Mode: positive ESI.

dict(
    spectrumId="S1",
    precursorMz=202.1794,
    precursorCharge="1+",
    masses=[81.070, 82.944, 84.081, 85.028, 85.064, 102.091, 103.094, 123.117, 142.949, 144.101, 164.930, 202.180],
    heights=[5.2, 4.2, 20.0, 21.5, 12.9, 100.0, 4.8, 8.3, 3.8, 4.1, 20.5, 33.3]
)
Tentative: 4-Hydroxy-1-(2-hydroxyethyl)-2,2,6,6-tetramethylpiperidine (C11H23NO2, [M+H]+), CC1(C)CC(O)CC(C)(C)N1CCO, or a close isomer. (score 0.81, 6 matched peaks). Observed at 0.3 min.
Peak formulas, by exact mass: 81.070 = C6H9+; 84.081 = C5H10N+; 85.064 = C5H9O+; 102.091 = C5H12NO+; 123.117 = C9H15+ (C2H9NO2 lost); 202.180 = C11H24NO2+ precursor

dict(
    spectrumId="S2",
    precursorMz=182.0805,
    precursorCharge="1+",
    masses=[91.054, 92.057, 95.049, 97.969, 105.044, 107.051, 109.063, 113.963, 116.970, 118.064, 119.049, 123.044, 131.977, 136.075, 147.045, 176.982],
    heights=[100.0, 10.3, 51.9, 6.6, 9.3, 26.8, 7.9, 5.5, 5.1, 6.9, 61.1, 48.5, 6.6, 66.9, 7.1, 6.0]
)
Level 2: Tyrosine | C9H11NO3 | [M+H]+ | NC(Cc1ccc(O)cc1)C(=O)O Could also be 3-Hydroxyphenylalanine (NC(Cc1cccc(O)c1)C(=O)O). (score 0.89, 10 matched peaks). Observed at 0.4 min.
Peak formulas, by exact mass: 91.054 = C7H7+ (C2H5NO3 lost); 95.049 = C6H7O+ (C3H5NO2 lost); 109.063 = C7H9O+ (C2H3NO2 lost); 118.064 = C8H8N+ (CH2O2 + H2O lost); 119.049 = C8H7O+ (CH5NO2 lost); 123.044 = C7H7O2+ (C2H5NO lost); 136.075 = C8H10NO+ (CH2O2 lost)

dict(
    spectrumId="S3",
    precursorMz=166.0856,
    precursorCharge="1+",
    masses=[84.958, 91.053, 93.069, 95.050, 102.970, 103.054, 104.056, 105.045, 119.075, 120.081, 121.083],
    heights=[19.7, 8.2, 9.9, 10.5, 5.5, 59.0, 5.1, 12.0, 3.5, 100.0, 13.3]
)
[M+H]+ of C9H11NO2. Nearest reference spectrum Phenylalanine, NC(Cc1ccccc1)C(=O)O; the fit is partial, so an isomer is as likely. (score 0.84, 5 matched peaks). Observed at 0.5 min.
Peak formulas, by exact mass: 91.053 = C7H7+ (C2H5NO2 lost); 93.069 = C7H9+ (C2H3NO2 lost); 95.050 = C6H7O+ (C3H5NO lost); 103.054 = C8H7+ (CH5NO2 lost); 120.081 = C8H10N+ (CH2O2 lost)

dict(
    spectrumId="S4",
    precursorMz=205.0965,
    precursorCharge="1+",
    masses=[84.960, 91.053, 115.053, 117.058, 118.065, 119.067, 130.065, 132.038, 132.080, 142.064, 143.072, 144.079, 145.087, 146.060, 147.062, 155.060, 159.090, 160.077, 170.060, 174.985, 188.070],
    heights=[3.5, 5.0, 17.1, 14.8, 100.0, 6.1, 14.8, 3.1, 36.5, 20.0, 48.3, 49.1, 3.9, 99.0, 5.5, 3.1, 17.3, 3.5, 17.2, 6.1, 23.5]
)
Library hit: Tryptophan; C11H12N2O2; [M+H]+; NC(Cc1c[nH]c2ccccc12)C(=O)O. No standard was run, so an isomer is possible. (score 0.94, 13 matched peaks). Observed at 0.8 min.
Peak formulas, by exact mass: 91.053 = C7H7+; 115.053 = C9H7+ (C2H6N2O2 lost); 118.065 = C8H8N+ (piece *c1c[nH]c2ccccc12); 130.065 = C9H8N+ indolylmethyl (quinolinium); 132.080 = C9H10N+ (piece *Cc1c[nH]c2ccccc12); 142.064 = C10H8N+ (CH5NO2 lost); 144.079 = C10H10N+ (CH3NO2 lost); 146.060 = C9H8NO+ (C2H5NO lost); 159.090 = C10H11N2+ tryptophan immonium; 170.060 = C11H8NO+ (H2O + NH3 lost); 188.070 = C11H10NO2+ (NH3 lost)

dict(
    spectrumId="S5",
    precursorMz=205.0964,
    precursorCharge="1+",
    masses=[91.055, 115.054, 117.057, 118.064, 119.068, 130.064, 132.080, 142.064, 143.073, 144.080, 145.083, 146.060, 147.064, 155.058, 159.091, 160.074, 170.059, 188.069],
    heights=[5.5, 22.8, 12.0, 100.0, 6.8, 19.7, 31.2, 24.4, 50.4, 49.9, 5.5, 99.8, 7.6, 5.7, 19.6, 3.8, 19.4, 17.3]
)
Putatively Tryptophan (C11H12N2O2, [M+H]+): NC(Cc1c[nH]c2ccccc12)C(=O)O A positional isomer or stereoisomer could give the same spectrum. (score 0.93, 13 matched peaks). Observed at 0.9 min.
Peak formulas, by exact mass: 91.055 = C7H7+; 115.054 = C9H7+ (C2H6N2O2 lost); 118.064 = C8H8N+ (piece *c1c[nH]c2ccccc12); 130.064 = C9H8N+ indolylmethyl (quinolinium); 132.080 = C9H10N+ (piece *Cc1c[nH]c2ccccc12); 142.064 = C10H8N+ (CH5NO2 lost); 144.080 = C10H10N+ (CH3NO2 lost); 146.060 = C9H8NO+ (C2H5NO lost); 159.091 = C10H11N2+ tryptophan immonium; 170.059 = C11H8NO+ (H2O + NH3 lost); 188.069 = C11H10NO2+ (NH3 lost)

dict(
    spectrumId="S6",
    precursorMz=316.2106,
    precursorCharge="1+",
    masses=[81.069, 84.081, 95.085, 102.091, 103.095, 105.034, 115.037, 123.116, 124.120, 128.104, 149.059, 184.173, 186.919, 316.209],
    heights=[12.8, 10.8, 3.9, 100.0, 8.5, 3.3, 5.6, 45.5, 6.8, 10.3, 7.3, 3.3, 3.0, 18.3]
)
C16H30NO5+; most likely C16H29NO5 as [M+H]+. No structure assigned. Observed at 2.2 min.
Peak formulas, by exact mass: 81.069 = C6H9+; 84.081 = C5H10N+; 102.091 = C5H12NO+; 115.037 = C5H7O3+; 123.116 = C9H15+; 128.104 = C7H14NO+; 149.059 = C9H9O2+; 316.209 = C16H30NO5+ precursor
Candidates for C16H29NO5 [M+H]+, with the chance of each: COC(=O)CCC(=O)OCCN1C(C)(C)CC(O)CC1(C)C: 11%; CC1(C)CC(OC(=O)CCCC(=O)O)CC(C)(C)N1CCO (in silico): 3%; COC(=O)CCC(=O)OC1CC(C)(C)N(CCO)C(C)(C)C1 (in silico): 3%; none of these: 83%

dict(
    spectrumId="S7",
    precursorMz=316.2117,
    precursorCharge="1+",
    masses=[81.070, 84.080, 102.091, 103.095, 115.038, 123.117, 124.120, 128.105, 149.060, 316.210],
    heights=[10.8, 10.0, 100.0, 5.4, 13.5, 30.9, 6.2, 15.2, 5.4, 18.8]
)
C16H30NO5+; most likely C16H29NO5 as [M+H]+. No structure assigned. Observed at 2.3 min.
Peak formulas, by exact mass: 81.070 = C6H9+; 84.080 = C5H10N+; 102.091 = C5H12NO+; 115.038 = C5H7O3+; 123.117 = C9H15+; 128.105 = C7H14NO+; 149.060 = C9H9O2+; 316.210 = C16H30NO5+ precursor
Candidates for C16H29NO5 [M+H]+, with the chance of each: COC(=O)CCC(=O)OCCN1C(C)(C)CC(O)CC1(C)C: 11%; CC1(C)CC(OC(=O)CCCC(=O)O)CC(C)(C)N1CCO (in silico): 3%; COC(=O)CCC(=O)OC1CC(C)(C)N(CCO)C(C)(C)C1 (in silico): 3%; none of these: 83%

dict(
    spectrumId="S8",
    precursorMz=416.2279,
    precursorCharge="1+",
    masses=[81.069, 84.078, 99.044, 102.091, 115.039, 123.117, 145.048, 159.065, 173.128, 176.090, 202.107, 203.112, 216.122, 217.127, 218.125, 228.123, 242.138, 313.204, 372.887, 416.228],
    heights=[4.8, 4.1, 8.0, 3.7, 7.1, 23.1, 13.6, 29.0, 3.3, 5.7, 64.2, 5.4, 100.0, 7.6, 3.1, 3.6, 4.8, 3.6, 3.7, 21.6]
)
C20H34NO8+; most likely C20H33NO8 as [M+H]+. No structure assigned. Observed at 2.9 min.
Peak formulas, by exact mass: 81.069 = C6H9+; 84.078 = C5H10N+; 99.044 = C5H7O2+; 115.039 = C5H7O3+; 123.117 = C9H15+; 145.048 = C6H9O4+; 159.065 = C7H11O4+; 176.090 = C7H14NO4+; 202.107 = C9H16NO4+; 216.122 = C10H18NO4+; 242.138 = C12H20NO4+; 416.228 = C20H34NO8+ precursor
Candidates for C20H33NO8 [M+H]+, with the chance of each: COC(=O)CCC(=O)OCCN1C(C)(C)CC(OC(=O)CCC(=O)O)CC1(C)C (in silico): 17%; none of these: 83%

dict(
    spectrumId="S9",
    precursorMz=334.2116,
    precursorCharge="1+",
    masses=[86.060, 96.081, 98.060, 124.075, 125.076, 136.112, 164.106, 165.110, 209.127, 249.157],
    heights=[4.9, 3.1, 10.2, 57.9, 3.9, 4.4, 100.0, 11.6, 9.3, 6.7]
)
C18H28N3O3+; most likely C18H27N3O3 as [M+H]+. No structure assigned. Observed at 3.1 min.
Peak formulas, by exact mass: 86.060 = C4H8NO+; 98.060 = C5H8NO+; 124.075 = C7H10NO+; 136.112 = C9H14N+; 164.106 = C10H14NO+; 209.127 = C11H17N2O2+; 249.157 = C14H21N2O2+ (C4H7NO lost)
Candidates for C18H27N3O3 [M+H]+, with the chance of each: O=C1CCCN1C=CCC(CCN1CCCC1=O)N1CCCC1=O (in silico): 7%; O=C1CCCN1C1CC(N2CCCC2=O)CC(N2CCCC2=O)C1 (in silico): 3%; none of these: 90%

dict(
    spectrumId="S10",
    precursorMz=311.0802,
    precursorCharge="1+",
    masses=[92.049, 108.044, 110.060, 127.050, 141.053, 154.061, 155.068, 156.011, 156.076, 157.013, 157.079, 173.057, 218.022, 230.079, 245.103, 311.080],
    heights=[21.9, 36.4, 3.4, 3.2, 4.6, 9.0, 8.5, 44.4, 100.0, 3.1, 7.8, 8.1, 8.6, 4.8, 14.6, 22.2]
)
The ion is C12H15N4O4S+. Observed at 3.8 min.
Peak formulas, by exact mass: 92.049 = C6H6N+; 108.044 = C6H6NO+; 141.053 = C7H9O3+; 154.061 = C6H8N3O2+; 155.068 = C8H11O3+; 156.011 = C6H6NO2S+; 156.076 = C6H10N3O2+; 218.022 = C6H8N3O4S+ (C6H7N lost); 245.103 = C12H13N4O2+ (H2O2S lost); 311.080 = C12H15N4O4S+ precursor

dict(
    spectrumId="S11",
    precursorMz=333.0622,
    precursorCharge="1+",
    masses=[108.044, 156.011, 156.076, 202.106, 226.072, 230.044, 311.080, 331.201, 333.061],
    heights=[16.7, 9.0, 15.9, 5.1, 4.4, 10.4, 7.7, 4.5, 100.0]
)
The ion is C12H14N4NaO4S+. Observed at 3.8 min.
Peak formulas, by exact mass: 108.044 = C6H6NO+; 156.011 = C6H6NO2S+; 333.061 = C12H14N4NaO4S+ precursor
Candidates for C12H14N4O4S [M+Na]+, with the chance of each: Sulfadoxine, COc1ncnc(NS(=O)(=O)c2ccc(N)cc2)c1OC: 12%; Sulfadimethoxine, COc1cc(NS(=O)(=O)c2ccc(N)cc2)nc(OC)n1: 4%; none of these: 84%

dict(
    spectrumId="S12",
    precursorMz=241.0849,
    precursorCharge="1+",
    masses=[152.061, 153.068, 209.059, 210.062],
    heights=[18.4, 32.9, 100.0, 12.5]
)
Neutral formula C15H12O3 ([M+H]+); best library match Methyl 2-benzoylbenzoate, SMILES COC(=O)c1ccccc1C(=O)c1ccccc1. A positional isomer or stereoisomer could give the same spectrum. Observed at 5.3 min.
Peak formulas, by exact mass: 153.068 = C12H9+ (C3H4O3 lost); 209.059 = C14H9O2+ (CH4O lost)

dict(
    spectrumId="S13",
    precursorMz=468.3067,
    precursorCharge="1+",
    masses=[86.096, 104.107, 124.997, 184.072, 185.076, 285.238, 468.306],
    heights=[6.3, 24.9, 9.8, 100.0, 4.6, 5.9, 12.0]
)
Fragments are those of a lysophosphatidylcholine. Mass fits LPC 14:0, C22H46NO7P, as [M+H]+. Observed at 5.9 min.
Peak formulas, by exact mass: 86.096 = C5H12N+; 104.107 = C5H14NO+; 124.997 = C2H6O4P+; 285.238 = C17H33O3+; 468.306 = C22H47NO7P+ precursor

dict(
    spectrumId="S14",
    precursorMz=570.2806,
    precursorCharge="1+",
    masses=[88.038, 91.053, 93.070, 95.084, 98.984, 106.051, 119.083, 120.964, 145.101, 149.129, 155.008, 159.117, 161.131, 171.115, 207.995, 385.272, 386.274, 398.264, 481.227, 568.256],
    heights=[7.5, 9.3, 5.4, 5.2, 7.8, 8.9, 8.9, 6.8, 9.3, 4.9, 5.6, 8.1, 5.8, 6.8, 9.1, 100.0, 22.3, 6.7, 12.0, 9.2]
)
The ion is C28H45NO9P+. Class: Glycerophospholipids. Observed at 6.1 min.
Peak formulas, by exact mass: 88.038 = C3H6NO2+; 91.053 = C7H7+; 93.070 = C7H9+; 95.084 = C7H11+; 98.984 = H4O4P+; 119.083 = C9H11+; 145.101 = C11H13+; 155.008 = C3H8O5P+; 159.117 = C12H15+; 161.131 = C12H17+; 171.115 = C13H15+; 481.227 = C25H38O7P+ (C3H7NO2 lost)

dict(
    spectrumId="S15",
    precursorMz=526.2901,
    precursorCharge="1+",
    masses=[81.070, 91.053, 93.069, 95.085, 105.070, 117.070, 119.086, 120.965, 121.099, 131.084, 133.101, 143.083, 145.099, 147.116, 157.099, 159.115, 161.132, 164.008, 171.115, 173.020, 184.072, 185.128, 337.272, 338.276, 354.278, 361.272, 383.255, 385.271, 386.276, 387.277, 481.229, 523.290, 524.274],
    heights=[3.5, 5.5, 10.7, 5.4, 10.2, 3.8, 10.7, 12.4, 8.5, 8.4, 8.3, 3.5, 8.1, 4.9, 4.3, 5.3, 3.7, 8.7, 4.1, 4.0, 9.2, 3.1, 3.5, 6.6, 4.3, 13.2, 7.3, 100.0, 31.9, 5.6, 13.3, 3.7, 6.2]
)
The ion is C27H45NO7P+. Observed at 6.1 min.
Peak formulas, by exact mass: 91.053 = C7H7+; 93.069 = C7H9+; 95.085 = C7H11+; 105.070 = C8H9+; 119.086 = C9H11+; 121.099 = C9H13+; 131.084 = C10H11+; 133.101 = C10H13+; 145.099 = C11H13+; 147.116 = C11H15+; 157.099 = C12H13+; 159.115 = C12H15+; 164.008 = C4H7NO4P+; 171.115 = C13H15+; 173.020 = C3H10O6P+; 184.072 = C5H15NO4P+; 354.278 = C24H36NO+; 361.272 = C23H37O3+; 385.271 = C25H37O3+; 481.229 = C25H38O7P+ (C2H7N lost)

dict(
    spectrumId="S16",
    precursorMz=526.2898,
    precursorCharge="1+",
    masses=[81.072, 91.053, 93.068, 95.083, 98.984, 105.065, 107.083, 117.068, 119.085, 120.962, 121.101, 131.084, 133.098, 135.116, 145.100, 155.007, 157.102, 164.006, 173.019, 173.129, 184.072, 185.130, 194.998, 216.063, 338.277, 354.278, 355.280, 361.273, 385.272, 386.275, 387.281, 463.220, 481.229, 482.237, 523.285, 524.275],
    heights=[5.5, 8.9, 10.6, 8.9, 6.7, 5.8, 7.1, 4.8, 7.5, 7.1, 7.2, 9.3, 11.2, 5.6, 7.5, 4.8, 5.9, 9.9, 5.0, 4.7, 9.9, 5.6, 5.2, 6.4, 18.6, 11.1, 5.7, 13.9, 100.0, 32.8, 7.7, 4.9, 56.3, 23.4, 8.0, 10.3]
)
The ion is C27H45NO7P+. Class: Glycerophospholipids. Observed at 6.2 min.
Peak formulas, by exact mass: 91.053 = C7H7+; 93.068 = C7H9+; 98.984 = H4O4P+; 107.083 = C8H11+; 117.068 = C9H9+; 119.085 = C9H11+; 121.101 = C9H13+; 131.084 = C10H11+; 135.116 = C10H15+; 145.100 = C11H13+; 155.007 = C3H8O5P+; 173.019 = C3H10O6P+; 184.072 = C5H15NO4P+; 185.130 = C14H17+; 354.278 = C24H36NO+; 355.280 = C21H39O4+; 361.273 = C23H37O3+; 385.272 = C25H37O3+; 463.220 = C25H36O6P+ (C2H9NO lost); 481.229 = C25H38O7P+ (C2H7N lost)

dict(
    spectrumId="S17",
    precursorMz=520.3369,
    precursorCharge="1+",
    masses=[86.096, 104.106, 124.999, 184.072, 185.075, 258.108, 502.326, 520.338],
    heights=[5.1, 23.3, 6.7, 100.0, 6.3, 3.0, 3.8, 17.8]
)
Lipid: LPC 18:2 (C26H50NO7P, [M+H]+). Observed at 6.2 min.
Peak formulas, by exact mass: 86.096 = C5H12N+; 104.106 = C5H14NO+; 124.999 = C2H6O4P+; 184.072 = C5H15NO4P+; 520.338 = C26H51NO7P+ precursor

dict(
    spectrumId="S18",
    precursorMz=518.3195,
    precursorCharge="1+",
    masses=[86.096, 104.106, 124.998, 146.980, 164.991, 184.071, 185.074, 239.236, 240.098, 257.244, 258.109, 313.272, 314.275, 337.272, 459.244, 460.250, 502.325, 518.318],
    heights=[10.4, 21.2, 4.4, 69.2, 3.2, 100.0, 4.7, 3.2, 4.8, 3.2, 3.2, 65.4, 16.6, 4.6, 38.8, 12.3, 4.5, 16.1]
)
The ion is C24H50NNaO7P+. Observed at 6.3 min.
Peak formulas, by exact mass: 86.096 = C5H12N+; 104.106 = C5H14NO+; 146.980 = C2H5NaO4P+; 313.272 = C19H37O3+; 337.272 = C21H37O3+; 459.244 = C21H41NaO7P+ (C3H9N lost); 518.318 = C24H50NNaO7P+ precursor

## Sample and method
Organism or sample type: Mus musculus
Acquired on: impact
Preparation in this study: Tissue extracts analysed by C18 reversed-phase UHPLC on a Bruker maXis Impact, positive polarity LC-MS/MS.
Run details: treatment: Candida colonization; method: C18 RP-UHPLC positive maXis Impact; material: cervix
Tags: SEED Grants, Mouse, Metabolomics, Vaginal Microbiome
